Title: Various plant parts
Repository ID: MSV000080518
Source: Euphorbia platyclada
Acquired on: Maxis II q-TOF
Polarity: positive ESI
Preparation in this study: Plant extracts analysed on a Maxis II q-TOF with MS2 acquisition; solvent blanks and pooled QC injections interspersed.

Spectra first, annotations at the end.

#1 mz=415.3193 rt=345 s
415.319 / 100% = C27H43O3+ (precursor)
397.311 / 40% = C27H41O2+ loss of H2O
207.138 / 15% = C13H19O2+
379.299 / 13% = C27H39O+ loss of 2 H2O
398.317 / 10%
399.287 / 9% = C26H39O3+ loss of CH4
379.264 / 8%
121.064 / 8% = C8H9O+
123.080 / 8% = C8H11O+
305.249 / 7% = C20H33O2+ loss of C7H10O
203.185 / 6%
191.178 / 6%
219.172 / 5% = C15H23O+ loss of C12H20O2
161.133 / 5%
133.101 / 5%
135.115 / 5%
381.268 / 5%
111.080 / 5% = C7H11O+
#2 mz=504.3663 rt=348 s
469.326 / 100% = C30H45O4+ loss of H2O + NH3
487.338 / 100% = C30H47O5+ loss of NH3
415.281 / 71% = C26H39O4+ loss of C4H11NO
504.361 / 42% = C30H50NO5+ (precursor)
451.316 / 41% = C30H43O3+ loss of 2 H2O + NH3
397.271 / 20%
453.332 / 19%
488.339 / 19%
470.329 / 18%
452.323 / 12%
416.286 / 12%
433.310 / 11% = C30H41O2+ loss of H9NO3
177.162 / 11%
486.321 / 11%
411.288 / 9% = C27H39O3+ loss of C3H11NO2
205.156 / 8% = C14H21O+
468.314 / 7%
125.097 / 7% = C8H13O+
#3 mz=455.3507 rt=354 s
455.348 / 100% = C30H47O3+ (precursor)
165.126 / 21% = C11H17O+
437.339 / 18% = C30H45O2+ loss of H2O
249.182 / 14% = C16H25O2+
345.239 / 7% = C22H33O3+ loss of C8H14
419.326 / 6% = C30H43O+ loss of 2 H2O
193.120 / 6% = C12H17O2+
303.230 / 6% = C20H31O2+ loss of C10H16O
147.115 / 5% = C11H15+
439.317 / 5% = C29H43O3+ loss of CH4
139.075 / 5% = C8H11O2+
438.339 / 4%
285.217 / 4% = C20H29O+ loss of C10H18O2
201.162 / 3% = C15H21+
107.086 / 3% = C8H11+
327.230 / 3% = C22H31O2+ loss of C8H16O
109.099 / 3% = C8H13+
231.172 / 3% = C16H23O+
#4 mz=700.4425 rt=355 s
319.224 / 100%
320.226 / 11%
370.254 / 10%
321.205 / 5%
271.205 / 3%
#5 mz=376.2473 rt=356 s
299.198 / 100% = C20H27O2+ loss of C2H7NO2
191.105 / 35% = C12H15O2+ loss of C10H19NO2
243.136 / 18% = C16H19O2+ loss of C6H15NO2
281.188 / 17% = C20H25O+ loss of C2H9NO3
271.202 / 15% = C19H27O+ loss of C3H7NO3
300.201 / 13%
203.105 / 10% = C13H15O2+ loss of C9H19NO2
257.151 / 9% = C17H21O2+ loss of C5H13NO2
215.142 / 8% = C15H19O+ loss of C7H15NO3
163.111 / 6% = C11H15O+
109.100 / 6% = C8H13+
229.156 / 6% = C16H21O+ loss of C6H13NO3
189.087 / 6%
175.110 / 5% = C12H15O+
243.167 / 5%
376.242 / 5%
229.121 / 5% = C15H17O2+ loss of C7H17NO2
225.160 / 4%
#6 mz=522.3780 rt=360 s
487.336 / 100% = C30H47O5+ loss of H2O + NH3
505.343 / 75%
471.342 / 68%
469.328 / 51% = C30H45O4+ loss of 2 H2O + NH3
522.375 / 45% = C30H52NO6+ (precursor)
453.334 / 40%
488.344 / 29%
451.317 / 25% = C30H43O3+ loss of H9NO3
109.099 / 25%
455.342 / 22%
205.154 / 22%
470.328 / 21%
177.161 / 20%
437.335 / 20%
107.084 / 19% = C8H11+
121.098 / 19%
486.325 / 18%
173.130 / 18% = C13H17+
#7 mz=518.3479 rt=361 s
501.320 / 100% = C30H45O6+ loss of NH3
483.305 / 99% = C30H43O5+ loss of H2O + NH3
518.347 / 50% = C30H48NO6+ (precursor)
465.296 / 28% = C30H41O4+ loss of 2 H2O + NH3
502.316 / 19% = C29H44NO6+ loss of CH4
484.309 / 18%
443.310 / 16% = C28H43O4+ loss of C2H5NO2
125.096 / 16% = C8H13O+
467.317 / 15%
465.333 / 14%
437.298 / 14%
109.101 / 12% = C8H13+
455.306 / 10%
466.301 / 10%
161.130 / 10%
482.301 / 10%
121.099 / 10%
135.115 / 9% = C10H15+
#8 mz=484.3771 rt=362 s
484.373 / 100% = C31H50NO3+ (precursor)
201.161 / 99% = C15H21+
467.312 / 54%
187.147 / 32% = C14H19+
449.305 / 24%
407.329 / 22% = C29H43O+ loss of C2H7NO2
389.319 / 19% = C29H41+ loss of C2H9NO3
207.171 / 14%
466.367 / 13% = C31H48NO2+ loss of H2O
202.169 / 12%
233.188 / 10% = C16H25O+
431.303 / 10%
109.100 / 9% = C8H13+
215.175 / 8%
466.306 / 7%
189.161 / 7%
425.376 / 6% = C30H49O+ loss of CHNO2
468.322 / 6%

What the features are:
1 (415.3193): Best ion formula, uncertain: C27H43O3+.
2 (504.3663): Likely formula C30H46O5 ([M+NH4]+, ion C30H50NO5+).
3 (455.3507): Ion formula C30H47O3+; adduct and structure open.
4 (700.4425): Unknown.
5 (376.2473): Likely formula C22H30O4 ([M+NH4]+, ion C22H34NO4+).
6 (522.3780): Ion formula C30H52NO6+; adduct and structure open.
7 (518.3479): Likely formula C30H44O6 ([M+NH4]+, ion C30H48NO6+).
8 (484.3771): Ion formula C31H50NO3+; adduct and structure open.
